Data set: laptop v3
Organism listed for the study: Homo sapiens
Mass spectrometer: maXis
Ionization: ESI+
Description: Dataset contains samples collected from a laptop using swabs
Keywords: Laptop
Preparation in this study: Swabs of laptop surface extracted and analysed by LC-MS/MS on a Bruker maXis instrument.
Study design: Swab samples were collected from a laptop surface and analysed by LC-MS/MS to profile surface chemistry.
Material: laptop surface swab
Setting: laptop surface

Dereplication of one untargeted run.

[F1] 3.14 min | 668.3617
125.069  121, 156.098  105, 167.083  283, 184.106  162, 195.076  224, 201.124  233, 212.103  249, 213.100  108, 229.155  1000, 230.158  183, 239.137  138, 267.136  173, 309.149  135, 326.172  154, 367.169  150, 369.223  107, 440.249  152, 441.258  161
C30H50N7O10+; most likely C30H49N7O10 as [M+H]+. No structure assigned. Likely class: Peptidomimetics.
Fragment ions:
- 184.106: C6H12N6O+•
- 195.076: C9H11N2O3+
- 201.124: C9H17N2O3+
- 212.103: C9H14N3O3+
- 229.155: C11H21N2O3+
- 267.136: C14H15N6+
- 309.149: C20H21O3+

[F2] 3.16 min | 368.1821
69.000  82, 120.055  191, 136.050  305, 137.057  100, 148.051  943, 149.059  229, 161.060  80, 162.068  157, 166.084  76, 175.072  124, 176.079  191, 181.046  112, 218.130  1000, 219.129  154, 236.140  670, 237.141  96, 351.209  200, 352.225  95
C17H26N3O6+; most likely C17H25N3O6 as [M+H]+. No structure assigned. Likely class: Pyrimidine nucleosides.
Ranked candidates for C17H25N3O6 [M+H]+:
- CCCCCC(O)c1cnc2ccn(C3OC(CO)C(O)C3O)c(=O)n12 (in silico), p=0.10
- not listed, p=0.90
Fragment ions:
- 120.055: C6H6N3+
- 136.050: C6H6N3O+
- 137.057: C3H9N2O4+
- 148.051: C7H6N3O+
- 149.059: C9H9O2+
- 161.060: C10H9O2+
- 162.068: C10H10O2+•
- 175.072: C6H11N2O4+
- 181.046: C4H9N2O6+

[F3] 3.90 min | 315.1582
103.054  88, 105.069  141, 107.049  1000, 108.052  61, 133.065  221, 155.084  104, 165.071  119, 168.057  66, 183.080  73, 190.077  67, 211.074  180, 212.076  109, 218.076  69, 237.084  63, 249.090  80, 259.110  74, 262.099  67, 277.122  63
C19H23O4+; most likely C19H22O4 as [M+H]+. No structure assigned.
Fragment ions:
- 103.054: C8H7+
- 105.069: C8H9+
- 107.049: C7H7O+
- 133.065: C9H9O+
- 183.080: C13H11O+
- 211.074: C14H11O2+
- 249.090: C17H13O2+ (loss of C2H10O2)

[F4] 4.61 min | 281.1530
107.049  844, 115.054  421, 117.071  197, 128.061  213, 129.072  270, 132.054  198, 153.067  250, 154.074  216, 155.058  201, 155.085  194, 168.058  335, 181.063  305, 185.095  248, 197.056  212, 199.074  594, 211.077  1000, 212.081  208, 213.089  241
Composition C19H21O2+; not identified further.
Ranked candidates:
- Oc1ccc2cc1Oc1ccc(cc1)CCCC=CCC2 as [M+H]+, p=0.30
- Acerogenin B, Oc1ccc2cc1Oc1ccc(cc1)CCCCC(O)CC2 as [M+H-H2O]+, p=0.05
- not listed, p=0.65
Fragment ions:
- 107.049: C7H7O+
- 115.054: C9H7+
- 117.071: C9H9+
- 155.085: C12H11+
- 168.058: C12H8O+•
- 185.095: C13H13O+ (loss of C6H8O)
- 199.074: C13H11O2+ (loss of C6H10)
- 211.077: C14H11O2+ (loss of C5H10)

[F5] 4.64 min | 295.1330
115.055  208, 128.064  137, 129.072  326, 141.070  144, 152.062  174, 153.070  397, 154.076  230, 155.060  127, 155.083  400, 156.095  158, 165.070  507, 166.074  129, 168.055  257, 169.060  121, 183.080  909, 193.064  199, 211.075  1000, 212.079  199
Composition C19H19O3+; not identified further.
Fragment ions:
- 115.055: C9H7+
- 141.070: C11H9+
- 152.062: C12H8+•
- 153.070: C12H9+
- 165.070: C13H9+
- 183.080: C13H11O+
- 193.064: C14H9O+
- 211.075: C14H11O2+ (loss of C5H8O)

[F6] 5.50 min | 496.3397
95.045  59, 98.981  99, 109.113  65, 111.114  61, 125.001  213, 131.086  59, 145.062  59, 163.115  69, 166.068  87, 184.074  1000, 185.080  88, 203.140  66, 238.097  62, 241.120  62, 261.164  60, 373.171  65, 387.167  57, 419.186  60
Composition C24H51NO7P+; not identified further. Likely class: Glycerophospholipids.
Fragment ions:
- 131.086: C10H11+
- 184.074: C5H15NO4P+
- 185.080: C9H13O4+
- 241.120: C9H22O5P+
- 261.164: C20H21+
